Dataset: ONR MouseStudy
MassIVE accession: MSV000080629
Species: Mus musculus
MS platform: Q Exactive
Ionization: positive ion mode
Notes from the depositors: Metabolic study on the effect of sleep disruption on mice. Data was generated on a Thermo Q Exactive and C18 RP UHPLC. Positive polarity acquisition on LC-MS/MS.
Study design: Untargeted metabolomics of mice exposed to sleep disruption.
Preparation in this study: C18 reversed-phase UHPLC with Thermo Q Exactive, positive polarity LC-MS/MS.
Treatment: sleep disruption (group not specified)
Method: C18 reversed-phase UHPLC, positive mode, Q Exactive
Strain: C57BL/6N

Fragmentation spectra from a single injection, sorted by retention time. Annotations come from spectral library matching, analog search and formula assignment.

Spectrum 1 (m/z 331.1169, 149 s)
121.0647:25 123.0439:163[C7H7O2+] 149.0596:999[C9H9O2+] 150.0630:102 161.0596:71[C10H9O2+] 165.0545:115[C9H9O3+] 295.0956:97[C18H15O4+ (2 H2O lost)] 313.1061:114[C18H17O5+ (H2O lost)] 314.1094:26 331.1170:21[precursor]
Best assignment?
Ion C18H19O6+, likely [M+H]+ of C18H18O6; structure open. Class: Furanoid lignans. Estimated probability 0.99.
Chance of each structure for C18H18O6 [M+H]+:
  3,4-bis[(3,4-dihydroxyphenyl)methyl]oxolan-2-one, O=C1OCC(Cc2ccc(O)c(O)c2)C1Cc1ccc(O)c(O)c1 (0.13)
  O=C1OCC(Cc2cc(O)cc(O)c2)C1Cc1cc(O)cc(O)c1 (in silico) (0.06)
  none of these (0.81)

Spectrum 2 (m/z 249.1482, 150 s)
105.0699:232[C8H9+] 107.0854:243[C8H11+] 119.0855:233[C9H11+] 145.1011:358[C11H13+] 163.1117:412[C11H15O+ (C4H6O2 lost)] 185.1323:219[C14H17+ (CH2O2 + H2O lost)] 189.1272:763[C13H17O+ (C2H4O2 lost)] 203.1430:507[C14H19O+ (CH2O2 lost)] 231.1378:999[C15H19O2+ (H2O lost)] 249.1479:289[precursor]
Best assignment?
The ion is C15H21O3+. Class: Prenol lipids. Estimated probability 1.00.

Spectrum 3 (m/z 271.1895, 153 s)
81.0700:256[C6H9+] 95.0855:345[C7H11+] 107.0855:345[C8H11+] 119.0855:308[C9H11+] 173.1323:164[C13H17+ (C2H10O4 lost)] 175.1480:221[C13H19+ (C2H8O4 lost)] 217.1588:221[C15H21O+ (3 H2O lost)] 223.1693:468[C14H23O2+ (CH4O2 lost)] 235.1691:999[C15H23O2+ (2 H2O lost)] 236.1723:182
Annotation?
Ion C15H27O4+, likely [M+H]+ of C15H26O4; structure open. Estimated probability 0.90.
Chance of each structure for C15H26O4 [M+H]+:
  CC1CCC2C(C)(C)CC(C)(CO)C2(O)C1C(=O)O (0.05)
  CC1(CO)C(O)CCC2(C)C1CCCC21OCCO1 (0.05)
  none of these (0.90)

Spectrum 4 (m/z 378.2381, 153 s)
72.0810:351[C4H10N+] 86.0965:999[C5H12N+] 120.0807:85[C8H10N+] 164.1070:147[C10H14NO+] 185.1647:666[C10H21N2O+] 186.1682:69 200.1279:152[C10H18NO3+] 213.1596:250[C11H21N2O2+] 323.1960:351[C17H27N2O4+ (C3H5N lost)] 324.1993:97
Which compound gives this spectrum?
Ion C20H32N3O4+, likely [M+H]+ of C20H31N3O4; structure open. Class: Polypeptides. Estimated probability 0.95.
Chance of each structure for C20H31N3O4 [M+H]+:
  Ile-Val-Phe, CCC(C)C(N)C(=O)NC(C(=O)NC(Cc1ccccc1)C(=O)O)C(C)C (0.44)
  Leu-Val-Phe, CC(C)CC(N)C(=O)NC(C(=O)NC(Cc1ccccc1)C(=O)O)C(C)C (0.04)
  Val-Ile-Phe, CCC(C)C(NC(=O)C(N)C(C)C)C(=O)NC(Cc1ccccc1)C(=O)O (0.03)
  none of these (0.49)

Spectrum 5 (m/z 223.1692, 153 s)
67.0545:127[C5H7+] 81.0700:492[C6H9+] 93.0699:176[C7H9+] 95.0855:999[C7H11+] 107.0855:339[C8H11+] 109.1012:333[C8H13+] 123.1167:302[C9H15+] 163.1481:259[C12H19+ (C2H4O2 lost)] 165.0546:124 223.1692:295[precursor]
Identity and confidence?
The ion is C14H23O2+. Estimated probability 0.99.
Chance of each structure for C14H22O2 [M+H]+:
  14-methyl-1-oxacyclotetradeca-3,5-dien-2-one, CC1CCCCCCCC=CC=CC(=O)O1 (0.05)
  13-ethyl-1-oxacyclotrideca-6,9-dien-2-one, CCC1CCC=CCC=CCCCC(=O)O1 (0.04)
  none of these (0.91)

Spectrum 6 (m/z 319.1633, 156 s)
86.0965:999[C5H12N+] 130.0652:208[C9H8N+] 188.0704:493[C11H10NO2+] 194.0811:195[C10H12NO3+] 196.0967:149[C10H14NO3+] 205.0970:308[C11H13N2O2+] 257.1645:530[C16H21N2O+ (CH2O3 lost)] 301.1538:630[C17H21N2O3+ (H2O lost)] 302.1587:144 319.1648:585[precursor]
What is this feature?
Ion C17H23N2O4+, likely [M+H]+ of C17H22N2O4; structure open. Estimated probability 0.96.

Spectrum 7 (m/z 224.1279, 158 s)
58.0656:145[C3H8N+] 79.0544:181[C6H7+] 93.0699:413[C7H9+] 95.0856:175[C7H11+] 121.0647:277[C8H9O+] 136.1121:528[C9H14N+ (C3H4O3 lost)] 165.0546:456[C9H9O3+ (C3H9N lost)] 182.1174:602[C10H16NO2+ (C2H2O lost)] 207.1382:161 224.1276:999[precursor]
Annotation?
The ion is C12H18NO3+. Estimated probability 0.99.

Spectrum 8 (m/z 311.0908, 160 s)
107.0491:340[C7H7O+] 124.0756:213 221.0962:151[C16H13O+ (C2H2O4 lost)] 228.0477:312 247.0750:999[C17H11O2+ (CH2O2 + H2O lost)] 248.0784:217 249.0906:145[C17H13O2+ (CH2O3 lost)] 265.0855:333[C17H13O3+ (CH2O2 lost)] 293.0806:158[C18H13O4+ (H2O lost)] 311.0907:454[precursor]
Identity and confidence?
The ion is C18H15O5+. Estimated probability 0.99.

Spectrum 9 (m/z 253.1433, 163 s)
81.0700:319[C6H9+] 93.0699:233[C7H9+] 109.0647:307[C7H9O+] 121.0647:999[C8H9O+] 147.1168:300[C11H15+] 189.1272:328[C13H17O+ (CH2O2 + H2O lost)] 199.1116:391[C14H15O+ (3 H2O lost)] 217.1223:942[C14H17O2+ (2 H2O lost)] 235.1326:411[C14H19O3+ (H2O lost)] 253.1428:235[precursor]
What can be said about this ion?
The ion is C14H21O4+. Estimated probability 1.00.

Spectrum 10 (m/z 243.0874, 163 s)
172.0868:157[C10H10N3+ (C2HNO2 lost)] 173.0903:16 174.1024:9 190.0973:8 198.0659:20[C11H8N3O+ (CH3NO lost)] 200.0817:36[C11H10N3O+ (HNCO lost)] 216.0768:142[C11H10N3O2+ (HCN lost)] 217.0800:19 218.0924:10 243.0874:999[precursor]
What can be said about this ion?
C12H10N4O2, seen as [M+H]+. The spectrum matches lumichrome, Cc1cc2nc3nc(O)nc(O)c3nc2cc1C (MSI level 2).

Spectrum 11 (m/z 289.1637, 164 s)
95.0854:295[C7H11+] 121.0647:727[C8H9O+] 147.1166:365[C11H15+] 175.1116:308[C12H15O+] 193.1221:397[C12H17O2+ (C2H8O4 lost)] 199.1115:295[C14H15O+ (H10O5 lost)] 211.1326:400[C12H19O3+ (C2H6O3 lost)] 217.1223:999[C14H17O2+ (H8O4 lost)] 235.1326:757[C14H19O3+ (3 H2O lost)] 253.1430:409[C14H21O4+ (2 H2O lost)]
Best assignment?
Ion C14H25O6+, likely [M+H]+ of C14H24O6; structure open. Estimated probability 0.99.
Chance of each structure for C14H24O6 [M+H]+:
  3,10-dihydroxy-4,9-dimethyldodec-6-enedioic acid, CC(CC=CCC(C)C(O)CC(=O)O)C(O)CC(=O)O (0.30)
  none of these (0.70)

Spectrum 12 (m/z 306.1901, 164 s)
95.0855:312[C7H11+] 121.0647:619[C8H9O+] 147.1167:298[C11H15+] 180.1017:559 193.1221:381[C12H17O2+] 199.1115:277 211.1327:443[C12H19O3+ (C2H9NO3 lost)] 217.1223:999[C14H17O2+ (H11NO4 lost)] 235.1327:929[C14H19O3+ (H9NO3 lost)] 253.1429:615[C14H21O4+ (2 H2O + NH3 lost)]
Best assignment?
Ion C14H28NO6+, likely [M+NH4]+ of C14H24O6; structure open. Estimated probability 0.99.
Chance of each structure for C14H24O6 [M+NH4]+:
  3,10-dihydroxy-4,9-dimethyldodec-6-enedioic acid, CC(CC=CCC(C)C(O)CC(=O)O)C(O)CC(=O)O (0.29)
  none of these (0.71)

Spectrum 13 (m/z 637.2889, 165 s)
70.0653:427[C4H8N+] 72.0810:273[C4H10N+] 84.0807:253[C5H10N+] 86.0964:392[C5H12N+] 140.0705:822[C7H10NO2+] 148.0755:765[C9H10NO+] 287.1381:999[C16H19N2O3+] 299.1378:311[C17H19N2O3+] 327.1335:899[C18H19N2O4+] 468.2118:368[C25H30N3O6+]
Best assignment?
Ion C33H41N4O9+, likely [M+H]+ of C33H40N4O9; structure open. Class: Tetrapyrroles and derivatives. Estimated probability 0.92.

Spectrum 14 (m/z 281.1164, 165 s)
107.0491:834[C7H7O+] 108.0524:65 133.0647:282[C9H9O+] 145.0647:146[C10H9O+] 161.0596:188[C10H9O2+] 187.0753:286[C12H11O2+ (C6H6O lost)] 239.1065:99[C16H15O2+ (C2H2O lost)] 263.1062:237[C18H15O2+ (H2O lost)] 264.1090:51 281.1165:999[precursor]
Annotation?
The ion is C18H17O3+. Estimated probability 1.00.

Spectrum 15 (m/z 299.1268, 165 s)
107.0491:688[C7H7O+] 133.0647:601[C9H9O+] 145.0647:204[C10H9O+] 161.0597:153[C10H9O2+] 179.0701:125[C10H11O3+] 187.0753:405[C12H11O2+] 205.0856:140[C12H13O3+ (C6H6O lost)] 263.1061:520[C18H15O2+ (2 H2O lost)] 281.1165:999[C18H17O3+ (H2O lost)] 282.1200:220
Best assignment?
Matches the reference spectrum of Enterolactone. Formula C18H18O4, ion [M+H]+, structure O=C1OCC(Cc2cccc(O)c2)C1Cc1cccc(O)c1. Stereochemistry is not determined. Class: Lignans, neolignans and related compounds / Furanoid lignans.

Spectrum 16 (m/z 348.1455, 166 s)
81.0700:80[C6H9+] 107.0491:847[C7H7O+] 189.0544:121[C11H9O3+] 225.0910:915[C15H13O2+] 226.0946:174 267.1011:443[C17H15O3+ (CH7NO3 lost)] 268.1046:86 285.1115:999[C17H17O4+ (CH5NO2 lost)] 286.1149:200 295.0960:132[C18H15O4+ (2 H2O + NH3 lost)]
What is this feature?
Ion C18H22NO6+, likely [M+NH4]+ of C18H18O6; structure open. Estimated probability 0.99.

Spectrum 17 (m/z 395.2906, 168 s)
72.0810:619[C4H10N+] 81.0701:199[C6H9+] 95.0491:182[C6H7O+] 95.0854:182[C7H11+] 121.1011:202 342.2415:199[C22H32NO2+ (2 H2O + NH3 lost)] 359.2691:264[C22H35N2O2+ (2 H2O lost)] 377.2798:999[C22H37N2O3+ (H2O lost)] 378.2833:271 395.2905:618[precursor]
What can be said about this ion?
Ion C22H39N2O4+, likely [M+H]+ of C22H38N2O4; structure open. Estimated probability 0.88.

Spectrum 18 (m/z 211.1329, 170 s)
81.0700:524[C6H9+] 91.0542:255[C7H7+] 105.0698:309[C8H9+] 119.0855:328[C9H11+ (C3H8O3 lost)] 121.1011:234 123.1167:301[C9H15+ (C3H4O3 lost)] 147.1167:999[C11H15+ (CH2O2 + H2O lost)] 157.1012:294[C12H13+ (3 H2O lost)] 165.1273:224[C11H17O+ (CH2O2 lost)] 175.1117:244[C12H15O+ (2 H2O lost)]
Which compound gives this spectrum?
The ion is C12H19O3+. Estimated probability 1.00.

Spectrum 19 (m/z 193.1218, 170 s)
58.0656:334 91.0543:270[C7H7+] 119.0855:320[C9H11+ (C3H6O2 lost)] 133.1010:300 135.0439:999[C8H7O2+ (C4H10 lost)] 147.1167:879[C11H15+ (CH2O2 lost)] 157.1011:454[C12H13+ (2 H2O lost)] 175.1116:614[C12H15O+ (H2O lost)] 185.0357:325 193.1220:549[precursor]
Annotation?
The ion is C12H17O2+. Estimated probability 1.00.

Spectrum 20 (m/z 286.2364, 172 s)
81.0701:66[C6H9+] 95.0855:74[C7H11+] 225.0909:107 240.1961:70[C14H26NO2+ (C2H6O lost)] 250.2160:73[C16H28NO+ (2 H2O lost)] 267.1005:91 268.2266:470[C16H30NO2+ (H2O lost)] 269.2295:101 270.2059:441[C15H28NO3+ (CH4 lost)] 286.2368:999[precursor]
Which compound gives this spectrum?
Best ion formula, uncertain: C16H32NO3+. Estimated probability 0.79.
